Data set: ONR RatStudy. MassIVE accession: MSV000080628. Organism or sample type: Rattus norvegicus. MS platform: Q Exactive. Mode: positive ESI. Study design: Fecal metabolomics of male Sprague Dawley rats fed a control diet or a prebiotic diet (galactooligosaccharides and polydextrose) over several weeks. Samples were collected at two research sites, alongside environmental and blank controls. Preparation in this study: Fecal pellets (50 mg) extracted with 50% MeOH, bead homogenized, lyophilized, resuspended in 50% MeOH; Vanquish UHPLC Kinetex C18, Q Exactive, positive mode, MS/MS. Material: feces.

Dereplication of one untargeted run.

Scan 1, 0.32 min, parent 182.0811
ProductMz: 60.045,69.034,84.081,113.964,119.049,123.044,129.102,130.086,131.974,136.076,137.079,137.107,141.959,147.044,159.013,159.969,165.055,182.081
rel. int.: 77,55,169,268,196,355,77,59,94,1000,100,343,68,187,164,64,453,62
annotation: C2H6NO+,C4H5O+,C5H10N+ loss of C4H2O3,-,C8H7O+ loss of CH5NO2,C7H7O2+ loss of C2H5NO,-,-,-,C8H10NO+ tyrosine immonium,-,-,-,C9H7O2+ loss of H2O + NH3,-,-,C9H9O3+ loss of NH3,C9H12NO3+ (precursor)
Best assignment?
Best structure, with high confidence: Tyrosine, NC(Cc1ccc(O)cc1)C(=O)O (C9H11NO3, [M+H]+). Likely class: Carboxylic acids and derivatives.
Possible structures for C9H11NO3 [M+H]+ (probability): Tyrosine, NC(Cc1ccc(O)cc1)C(=O)O: 0.90 | something else: 0.10

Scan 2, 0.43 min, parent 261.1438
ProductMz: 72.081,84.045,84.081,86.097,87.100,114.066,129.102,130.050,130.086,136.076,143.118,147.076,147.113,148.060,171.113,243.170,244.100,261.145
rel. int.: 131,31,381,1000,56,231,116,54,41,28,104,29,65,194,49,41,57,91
annotation: C4H10N+,C4H6NO+,C5H10N+,C5H12N+,-,-,C6H13N2O+,C5H8NO3+,C6H12NO2+,C8H10NO+,C7H15N2O+,C5H11N2O3+,C6H15N2O2+,C5H10NO4+,C8H15N2O2+ loss of C3H6O3,-,-,C11H21N2O5+ (precursor)
Best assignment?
C11H20N2O5, [M+H]+: Leu-Glu or an isomer (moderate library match). CC(C)CC(N)C(=O)NC(CCC(=O)O)C(=O)O. Belongs to Organic acids and derivatives / Carboxylic acids and derivatives.

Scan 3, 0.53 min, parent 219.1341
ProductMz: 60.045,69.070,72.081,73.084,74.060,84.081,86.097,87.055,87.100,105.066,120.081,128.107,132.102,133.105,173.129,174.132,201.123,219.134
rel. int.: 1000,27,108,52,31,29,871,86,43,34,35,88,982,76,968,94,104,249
annotation: C2H6NO+,C5H9+,C4H10N+,-,C3H8NO+,C5H10N+,C5H12N+,C3H7N2O+,-,C3H9N2O2+,-,C7H14NO+ loss of C2H5NO3,C6H14NO2+ loss of C3H5NO2,-,C8H17N2O2+ loss of CH2O2,-,C9H17N2O3+ loss of H2O,C9H19N2O4+ (precursor)
What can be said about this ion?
[M+H]+, C9H18N2O4, CC(C)CC(NC(=O)C(N)CO)C(=O)O, Serylleucine [level 2] The spectrum does not separate it from Ser-Ile (CCC(C)C(NC(=O)C(N)CO)C(=O)O). Belongs to Organic acids and derivatives / Carboxylic acids and derivatives.

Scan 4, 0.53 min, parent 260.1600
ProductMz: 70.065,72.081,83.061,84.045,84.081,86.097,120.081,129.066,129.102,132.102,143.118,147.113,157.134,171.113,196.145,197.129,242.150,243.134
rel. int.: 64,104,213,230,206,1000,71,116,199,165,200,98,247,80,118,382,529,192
annotation: C4H8N+,C4H10N+,C4H7N2+,C4H6NO+,C5H10N+,C5H12N+,C8H10N+,C5H9N2O2+,C6H13N2O+,C6H14NO2+,C7H15N2O+,C6H15N2O2+,C8H17N2O+,C8H15N2O2+ loss of C3H7NO2,C10H18N3O+ loss of CH2O2 + H2O,C10H17N2O2+ loss of CH5NO2,C11H20N3O3+ loss of H2O,C11H19N2O4+ loss of NH3
Identity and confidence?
Likely formula C11H21N3O4 ([M+H]+, ion C11H22N3O4+).

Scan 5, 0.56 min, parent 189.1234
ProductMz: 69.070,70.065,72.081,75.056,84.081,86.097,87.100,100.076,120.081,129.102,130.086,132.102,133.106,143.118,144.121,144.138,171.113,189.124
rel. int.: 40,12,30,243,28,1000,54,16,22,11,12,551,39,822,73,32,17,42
annotation: -,-,-,C2H7N2O+,-,C5H12N+,-,-,-,-,-,C6H14NO2+ loss of C2H3NO,-,C7H15N2O+ loss of CH2O2,-,-,-,C8H17N2O3+ (precursor)
Which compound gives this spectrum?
Likely formula C8H16N2O3 ([M+H]+, ion C8H17N2O3+). Likely class: Carboxylic acids and derivatives.
Possible structures for C8H16N2O3 [M+H]+ (probability): Gly-Ile, CCC(C)C(NC(=O)CN)C(=O)O: 0.15 | Gly-Leu, CC(C)CC(NC(=O)CN)C(=O)O: 0.12 | something else: 0.73

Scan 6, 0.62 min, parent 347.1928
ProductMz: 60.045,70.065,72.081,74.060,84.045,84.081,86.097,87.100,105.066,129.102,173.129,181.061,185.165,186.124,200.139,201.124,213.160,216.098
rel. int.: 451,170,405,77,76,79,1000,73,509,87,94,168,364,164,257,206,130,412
annotation: C2H6NO+,C4H8N+,C4H10N+,C3H8NO+,C4H6NO+,C5H10N+,C5H12N+,-,C3H9N2O2+,C6H13N2O+,C8H17N2O2+,C8H9N2O3+,C10H21N2O+,C8H16N3O2+,C9H18N3O2+,C9H17N2O3+,C11H21N2O2+,C8H14N3O4+
Best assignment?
Likely formula C14H26N4O6 ([M+H]+, ion C14H27N4O6+).

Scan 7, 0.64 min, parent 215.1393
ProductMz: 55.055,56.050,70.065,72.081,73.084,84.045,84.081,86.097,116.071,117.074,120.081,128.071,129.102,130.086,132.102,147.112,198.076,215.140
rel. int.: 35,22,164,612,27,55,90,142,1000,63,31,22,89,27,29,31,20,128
annotation: C4H7+,-,C4H8N+ pyrrolinium (proline/pyrrolidine immonium),C4H10N+ valine immonium,-,C4H6NO+,C5H10N+,C5H12N+,C5H10NO2+ (piece *N1CCCC1C(=O)O),-,-,-,C6H13N2O+ loss of C4H6O2,C6H12NO2+ loss of C4H7NO,-,C6H15N2O2+ loss of C4H4O,-,C10H19N2O3+ (precursor)
Best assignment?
Putatively Valylproline (C10H18N2O3, [M+H]+): CC(C)C(N)C(=O)N1CCCC1C(=O)O. Compound class: Organic acids and derivatives / Carboxylic acids and derivatives.

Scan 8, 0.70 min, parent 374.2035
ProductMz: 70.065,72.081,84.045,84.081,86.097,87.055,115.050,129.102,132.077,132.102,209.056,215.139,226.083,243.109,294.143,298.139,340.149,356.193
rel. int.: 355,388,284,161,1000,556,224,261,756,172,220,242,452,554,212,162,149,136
annotation: C4H8N+,C4H10N+,C4H6NO+,C5H10N+,C5H12N+,C3H7N2O+,C4H7N2O2+,C6H13N2O+,C4H10N3O2+,C6H14NO2+,-,C10H19N2O3+,C9H12N3O4+,C9H15N4O4+,C14H20N3O4+ loss of CH8N2O2,C13H20N3O5+ loss of C2H8N2O,-,C15H26N5O5+ loss of H2O
Best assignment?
Likely formula C15H27N5O6 ([M+H]+, ion C15H28N5O6+). Likely class: Polypeptides.
Possible structures for C15H27N5O6 [M+H]+ (probability): Asn-Gln-Ile, CCC(C)C(NC(=O)C(CCC(N)=O)NC(=O)C(N)CC(N)=O)C(=O)O: 0.09 | Asn-Gln-Leu, CC(C)CC(NC(=O)C(CCC(N)=O)NC(=O)C(N)CC(N)=O)C(=O)O: 0.07 | something else: 0.84

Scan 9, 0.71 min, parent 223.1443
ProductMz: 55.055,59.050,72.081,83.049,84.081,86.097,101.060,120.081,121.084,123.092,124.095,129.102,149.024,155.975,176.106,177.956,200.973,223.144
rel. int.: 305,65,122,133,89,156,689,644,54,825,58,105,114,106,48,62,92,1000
annotation: C4H7+,C3H7O+,C4H10N+,C5H7O+,C5H10N+,C5H12N+,C5H9O2+,C8H10N+,-,C7H11N2+,-,C6H13N2O+ loss of C6H6O,-,-,C11H14NO+ loss of CH5NO,-,-,C12H19N2O2+ (precursor)
Annotation?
Composition C12H19N2O2+; not identified further.

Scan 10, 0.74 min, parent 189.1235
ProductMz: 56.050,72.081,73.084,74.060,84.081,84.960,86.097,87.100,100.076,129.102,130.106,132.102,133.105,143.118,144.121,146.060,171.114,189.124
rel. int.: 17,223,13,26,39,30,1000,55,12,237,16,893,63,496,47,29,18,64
annotation: -,C4H10N+,-,-,-,-,C5H12N+,-,-,C6H13N2O+ loss of C2H4O2,-,C6H14NO2+ loss of C2H3NO,-,C7H15N2O+ loss of CH2O2,-,-,-,C8H17N2O3+ (precursor)
Annotation?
Composition C8H17N2O3+; not identified further. Likely class: Carboxylic acids and derivatives.

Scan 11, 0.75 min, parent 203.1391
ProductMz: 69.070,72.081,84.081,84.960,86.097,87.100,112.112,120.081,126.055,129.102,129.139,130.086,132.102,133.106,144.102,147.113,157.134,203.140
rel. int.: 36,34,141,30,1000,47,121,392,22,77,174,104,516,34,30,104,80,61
annotation: -,-,C5H10N+,-,C5H12N+,-,C7H14N+ loss of C2H5NO3,C8H10N+ loss of CH9NO3,-,C6H13N2O+ loss of C3H6O2,C7H17N2+ loss of C2H2O3,C6H12NO2+ loss of C3H7NO,C6H14NO2+ loss of C3H5NO,-,-,C6H15N2O2+ loss of C3H4O,C8H17N2O+ loss of CH2O2,C9H19N2O3+ (precursor)
What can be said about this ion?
Likely formula C9H18N2O3 ([M+H]+, ion C9H19N2O3+). Likely class: Carboxylic acids and derivatives.
Possible structures for C9H18N2O3 [M+H]+ (probability): Ala-Ile, CCC(C)C(NC(=O)C(C)N)C(=O)O: 0.13 | Ala-Leu, CC(C)CC(NC(=O)C(C)N)C(=O)O: 0.04 | something else: 0.83

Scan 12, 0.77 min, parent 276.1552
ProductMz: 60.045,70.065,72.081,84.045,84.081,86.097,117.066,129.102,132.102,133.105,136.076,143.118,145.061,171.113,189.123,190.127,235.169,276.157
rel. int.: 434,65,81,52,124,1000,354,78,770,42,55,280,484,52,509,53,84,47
annotation: C2H6NO+,C4H8N+,C4H10N+,C4H6NO+,C5H10N+,C5H12N+,C4H9N2O2+,C6H13N2O+,C6H14NO2+,-,C8H10NO+,C7H15N2O+,C5H9N2O3+,C8H15N2O2+,C8H17N2O3+ loss of C3H5NO2,-,-,C11H22N3O5+ (precursor)
Identity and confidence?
Likely formula C11H21N3O5 ([M+H]+, ion C11H22N3O5+). Likely class: Carboxylic acids and derivatives.
Possible structures for C11H21N3O5 [M+H]+ (probability): Ser-Gly-Leu, CC(C)CC(NC(=O)CNC(=O)C(N)CO)C(=O)O: 0.45 | Ser-Gly-Ile, CCC(C)C(NC(=O)CNC(=O)C(N)CO)C(=O)O: 0.05 | something else: 0.50

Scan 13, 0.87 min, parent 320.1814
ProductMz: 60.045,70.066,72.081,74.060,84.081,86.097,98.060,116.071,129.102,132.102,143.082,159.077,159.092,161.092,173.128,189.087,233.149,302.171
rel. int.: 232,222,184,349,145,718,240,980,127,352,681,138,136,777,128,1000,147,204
annotation: C2H6NO+,C4H8N+,C4H10N+,C3H8NO+,C5H10N+,C5H12N+,C5H8NO+,C5H10NO2+,C6H13N2O+,C6H14NO2+,C6H11N2O2+,C6H11N2O3+,C10H11N2+,C6H13N2O3+,C8H17N2O2+,C7H13N2O4+,C10H21N2O4+ loss of C3H5NO2,C13H24N3O5+ loss of H2O
Annotation?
Likely formula C13H25N3O6 ([M+H]+, ion C13H26N3O6+). Likely class: Carboxylic acids and derivatives.
Possible structures for C13H25N3O6 [M+H]+ (probability): Ser-Thr-Ile, CCC(C)C(NC(=O)C(NC(=O)C(N)CO)C(C)O)C(=O)O: 0.11 | Ser-Thr-Leu, CC(C)CC(NC(=O)C(NC(=O)C(N)CO)C(C)O)C(=O)O: 0.09 | something else: 0.80

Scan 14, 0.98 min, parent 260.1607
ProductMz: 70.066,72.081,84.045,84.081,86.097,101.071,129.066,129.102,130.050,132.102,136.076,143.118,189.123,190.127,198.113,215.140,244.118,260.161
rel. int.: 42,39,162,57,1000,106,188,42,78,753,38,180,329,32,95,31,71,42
annotation: C4H8N+,C4H10N+,C4H6NO+,C5H10N+,C5H12N+,-,-,C6H13N2O+,C5H8NO3+,C6H14NO2+,-,C7H15N2O+,C8H17N2O3+ loss of C3H5NO,-,-,C10H19N2O3+ loss of CH3NO,-,C11H22N3O4+ (precursor)
Which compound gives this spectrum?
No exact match. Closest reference: Gly-Ile, CCC(C)C(NC(=O)CN)C(=O)O ([M+H]+ 189.1234), shifted by +71.0371 (+C3H5NO). So [M+H]+ of C11H21N3O4. Most simply an alanine-size residue added, position undetermined. The scaffold is a hypothesis.

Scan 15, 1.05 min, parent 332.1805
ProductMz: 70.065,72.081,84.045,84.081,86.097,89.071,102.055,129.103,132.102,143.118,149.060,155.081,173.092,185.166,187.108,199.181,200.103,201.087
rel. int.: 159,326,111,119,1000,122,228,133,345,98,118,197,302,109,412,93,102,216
annotation: C4H8N+,C4H10N+,C4H6NO+,C5H10N+,C5H12N+,C3H9N2O+,C4H8NO2+,C6H13N2O+,C6H14NO2+,C7H15N2O+,C9H9O2+,C7H11N2O2+,C7H13N2O3+,C10H21N2O+,C8H15N2O3+,C11H23N2O+,C8H14N3O3+,C8H13N2O4+
Best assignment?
Likely formula C14H25N3O6 ([M+H]+, ion C14H26N3O6+).

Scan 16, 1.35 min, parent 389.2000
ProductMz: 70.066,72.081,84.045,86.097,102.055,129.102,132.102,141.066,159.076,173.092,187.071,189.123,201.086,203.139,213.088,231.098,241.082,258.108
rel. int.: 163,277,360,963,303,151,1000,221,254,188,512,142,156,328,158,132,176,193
annotation: C4H8N+,C4H10N+,C4H6NO+,C5H12N+,C4H8NO2+,C6H13N2O+,C6H14NO2+,C6H9N2O2+,C6H11N2O3+,C7H13N2O3+,C7H11N2O4+,C8H17N2O3+,C8H13N2O4+,C9H19N2O3+,C9H13N2O4+,C9H15N2O5+,C10H13N2O5+,C10H16N3O5+
Identity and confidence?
Likely formula C16H28N4O7 ([M+H]+, ion C16H29N4O7+).

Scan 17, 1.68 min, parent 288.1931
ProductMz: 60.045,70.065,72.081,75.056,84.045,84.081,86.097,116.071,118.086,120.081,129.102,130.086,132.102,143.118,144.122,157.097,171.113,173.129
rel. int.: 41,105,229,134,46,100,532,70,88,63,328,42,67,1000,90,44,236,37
annotation: C2H6NO+,C4H8N+,C4H10N+,C2H7N2O+,C4H6NO+,C5H10N+,C5H12N+,C5H10NO2+,C5H12NO2+,C8H10N+,C6H13N2O+,C6H12NO2+,C6H14NO2+,C7H15N2O+,-,C7H13N2O2+,C8H15N2O2+,-
Identity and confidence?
Likely formula C13H25N3O4 ([M+H]+, ion C13H26N3O4+).
Possible structures for C13H25N3O4 [M+H]+ (probability): Gly-Ile-Val, CCC(C)C(NC(=O)CN)C(=O)NC(C(=O)O)C(C)C: 0.23 | Gly-Leu-Val, CC(C)CC(NC(=O)CN)C(=O)NC(C(=O)O)C(C)C: 0.07 | something else: 0.70

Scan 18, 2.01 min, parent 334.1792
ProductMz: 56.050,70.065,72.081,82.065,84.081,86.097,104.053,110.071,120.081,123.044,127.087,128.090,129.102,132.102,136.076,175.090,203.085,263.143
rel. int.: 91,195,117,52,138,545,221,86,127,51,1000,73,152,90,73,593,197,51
annotation: C3H6N+,C4H8N+,C4H10N+,C5H8N+,C5H10N+,C5H12N+,C4H10NS+,C5H8N3+,C8H10N+,C7H7O2+,C6H11N2O+,-,C6H13N2O+,C6H14NO2+,C8H10NO+,C7H15N2OS+,C8H15N2O2S+,C11H23N2O3S+ loss of C3H5NO
What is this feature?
Likely formula C14H27N3O4S ([M+H]+, ion C14H28N3O4S+). Likely class: Carboxylic acids and derivatives.
Possible structures for C14H27N3O4S [M+H]+ (probability): Ala-Met-Ile, CCC(C)C(NC(=O)C(CCSC)NC(=O)C(C)N)C(=O)O: 0.25 | something else: 0.75

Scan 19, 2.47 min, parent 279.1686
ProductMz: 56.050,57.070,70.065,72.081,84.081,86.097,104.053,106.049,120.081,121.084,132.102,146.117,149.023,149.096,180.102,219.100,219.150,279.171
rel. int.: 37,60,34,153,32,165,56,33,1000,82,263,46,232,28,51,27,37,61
annotation: -,C4H9+,-,C4H10N+,-,C5H12N+,-,-,C8H10N+,-,C6H14NO2+,C7H16NO2+,C8H5O3+,-,C10H14NO2+ loss of C5H9NO,-,-,C15H23N2O3+ (precursor)
Best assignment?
Composition C15H23N2O3+; not identified further. Likely class: Carboxylic acids and derivatives.

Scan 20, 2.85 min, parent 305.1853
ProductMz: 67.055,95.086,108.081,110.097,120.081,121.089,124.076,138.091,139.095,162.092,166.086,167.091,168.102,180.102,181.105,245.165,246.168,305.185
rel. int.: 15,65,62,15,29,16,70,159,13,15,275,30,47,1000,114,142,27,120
annotation: -,C7H11+,C7H10N+,-,-,-,C7H10NO+,C8H12NO+,-,-,C9H12NO2+,-,C9H14NO2+,C10H14NO2+,-,C15H21N2O+ loss of C2H4O2,-,C17H25N2O3+ (precursor)
Identity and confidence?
Composition C17H25N2O3+; not identified further.

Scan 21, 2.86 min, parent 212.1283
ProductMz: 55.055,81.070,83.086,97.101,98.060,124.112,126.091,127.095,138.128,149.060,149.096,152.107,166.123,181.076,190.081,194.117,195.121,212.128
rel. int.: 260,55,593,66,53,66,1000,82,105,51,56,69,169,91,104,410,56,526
annotation: C4H7+,C6H9+,C6H11+,C7H13+,C5H8NO+,C8H14N+ loss of C3H4O3,C7H12NO+ loss of C4H6O2,-,C9H16N+ loss of C2H2O3,C9H9O2+ loss of C2H9NO,C10H13O+ loss of CH5NO2,C9H14NO+ loss of C2H4O2,C10H16NO+ loss of CH2O2,-,-,C11H16NO2+ loss of H2O,-,C11H18NO3+ (precursor)
Identity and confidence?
Composition C11H18NO3+; not identified further.

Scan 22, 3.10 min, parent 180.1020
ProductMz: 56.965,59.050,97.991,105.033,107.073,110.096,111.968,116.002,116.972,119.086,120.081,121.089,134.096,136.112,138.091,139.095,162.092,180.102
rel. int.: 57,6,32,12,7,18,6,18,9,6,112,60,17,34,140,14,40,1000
annotation: -,C3H7O+,-,C7H5O+ loss of C3H9NO,-,C7H12N+ loss of C3H2O2,-,-,-,C9H11+ loss of CH3NO2,C8H10N+ loss of C2H4O2,C8H11N+•,C9H12N+ loss of CH2O2,C9H14N+ loss of CO2,C8H12NO+ loss of C2H2O,-,C10H12NO+ loss of H2O,C10H14NO2+ (precursor)
Identity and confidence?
Composition C10H14NO2+; not identified further.

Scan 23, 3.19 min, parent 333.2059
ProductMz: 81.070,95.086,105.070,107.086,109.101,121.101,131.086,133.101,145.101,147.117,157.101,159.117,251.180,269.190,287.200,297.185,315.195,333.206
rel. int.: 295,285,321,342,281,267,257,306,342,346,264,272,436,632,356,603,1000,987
annotation: C6H9+,C7H11+,C8H9+,C8H11+,C8H13+,C9H13+,C10H11+,C10H13+,C11H13+,C11H15+,C12H13+,C12H15+,C19H23+ loss of CH6O4,C19H25O+ loss of CH2O2 + H2O,C19H27O2+ loss of CH2O2,C20H25O2+ loss of 2 H2O,C20H27O3+ loss of H2O,C20H29O4+ (precursor)
What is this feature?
Composition C20H29O4+; not identified further.

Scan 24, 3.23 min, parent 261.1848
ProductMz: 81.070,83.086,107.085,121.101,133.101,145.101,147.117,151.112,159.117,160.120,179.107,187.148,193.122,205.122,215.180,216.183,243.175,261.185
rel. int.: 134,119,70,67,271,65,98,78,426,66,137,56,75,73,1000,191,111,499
annotation: C6H9+,C6H11+,C8H11+,C9H13+,C10H13+,C11H13+,C11H15+,C10H15O+,C12H15+,-,C11H15O2+ loss of C6H10,C14H19+ loss of C3H6O2,C12H17O2+ loss of C5H8,C13H17O2+ loss of C4H8,C16H23+ loss of CH2O2,-,C17H23O+ loss of H2O,C17H25O2+ (precursor)
What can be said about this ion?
Composition C17H25O2+; not identified further.

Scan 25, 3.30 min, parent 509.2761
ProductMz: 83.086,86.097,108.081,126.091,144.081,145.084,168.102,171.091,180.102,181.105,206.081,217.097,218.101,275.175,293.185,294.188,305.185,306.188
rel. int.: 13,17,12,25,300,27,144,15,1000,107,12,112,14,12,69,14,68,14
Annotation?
Unassigned.

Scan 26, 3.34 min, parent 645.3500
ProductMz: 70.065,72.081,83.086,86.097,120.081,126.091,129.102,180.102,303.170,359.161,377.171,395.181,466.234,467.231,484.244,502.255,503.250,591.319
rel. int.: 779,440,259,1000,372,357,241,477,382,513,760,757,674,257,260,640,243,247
annotation: C4H8N+,C4H10N+,C6H11+,C5H12N+,C8H10N+,C7H12NO+,C6H13N2O+,C10H14NO2+,C17H23N2O3+,C19H23N2O5+,C19H25N2O6+,C19H27N2O7+,C26H32N3O5+,-,C26H34N3O6+,C26H36N3O7+,C25H35N4O7+,C33H43N4O6+ loss of 3 H2O
Identity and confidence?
Composition C33H49N4O9+; not identified further. Another ion of the same compound would help confirm this.

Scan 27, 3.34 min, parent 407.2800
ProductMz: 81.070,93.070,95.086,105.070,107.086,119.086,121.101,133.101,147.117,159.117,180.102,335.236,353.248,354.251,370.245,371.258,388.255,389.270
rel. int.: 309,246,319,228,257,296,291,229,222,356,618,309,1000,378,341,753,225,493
annotation: C6H9+,C7H9+,C7H11+,C8H9+,C8H11+,C9H11+,C9H13+,C10H13+,C11H15+,C12H15+,-,C24H31O+ loss of H8O4,C24H33O2+ loss of 3 H2O,-,-,C24H35O3+ loss of 2 H2O,-,C24H37O4+ loss of H2O
Identity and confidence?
Likely formula C24H38O5 ([M+H]+, ion C24H39O5+). Likely class: Steroids and steroid derivatives.

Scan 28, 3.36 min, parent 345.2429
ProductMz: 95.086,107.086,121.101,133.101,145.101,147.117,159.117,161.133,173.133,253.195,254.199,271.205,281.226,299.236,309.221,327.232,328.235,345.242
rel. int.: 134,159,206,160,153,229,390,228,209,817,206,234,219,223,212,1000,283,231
annotation: C7H11+,C8H11+,C9H13+,C10H13+,C11H13+,C11H15+,C12H15+,C12H17+,C13H17+,C19H25+ loss of C3H8O3,-,C19H27O+ loss of C3H6O2,C21H29+ loss of CH2O2 + H2O,C21H31O+ loss of CH2O2,C22H29O+ loss of 2 H2O,C22H31O2+ loss of H2O,-,C22H33O3+ (precursor)
What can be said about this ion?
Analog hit: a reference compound | CC1(C(=O)O)CCCC2(C)C1CCC13CC(CCC21)C1(CO)OC31 | [M+H-H2O]+ | delta +28.0313 | +C2H4. That gives C22H33O3+. The formula is firmer than the structure.

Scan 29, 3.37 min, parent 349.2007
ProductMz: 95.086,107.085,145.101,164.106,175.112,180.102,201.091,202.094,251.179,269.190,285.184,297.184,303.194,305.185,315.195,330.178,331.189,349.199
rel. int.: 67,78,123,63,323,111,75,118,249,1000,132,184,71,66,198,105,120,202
annotation: C7H11+,C8H11+,C11H13+,-,C12H15O+,-,C13H13O2+,-,C19H23+ loss of CH6O5,C19H25O+ loss of CH4O4,C19H25O2+ loss of CH2O2 + H2O,-,C19H27O3+ loss of CH2O2,-,-,-,C20H27O4+ loss of H2O,C20H29O5+ (precursor)
What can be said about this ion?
Composition C20H29O5+; not identified further.
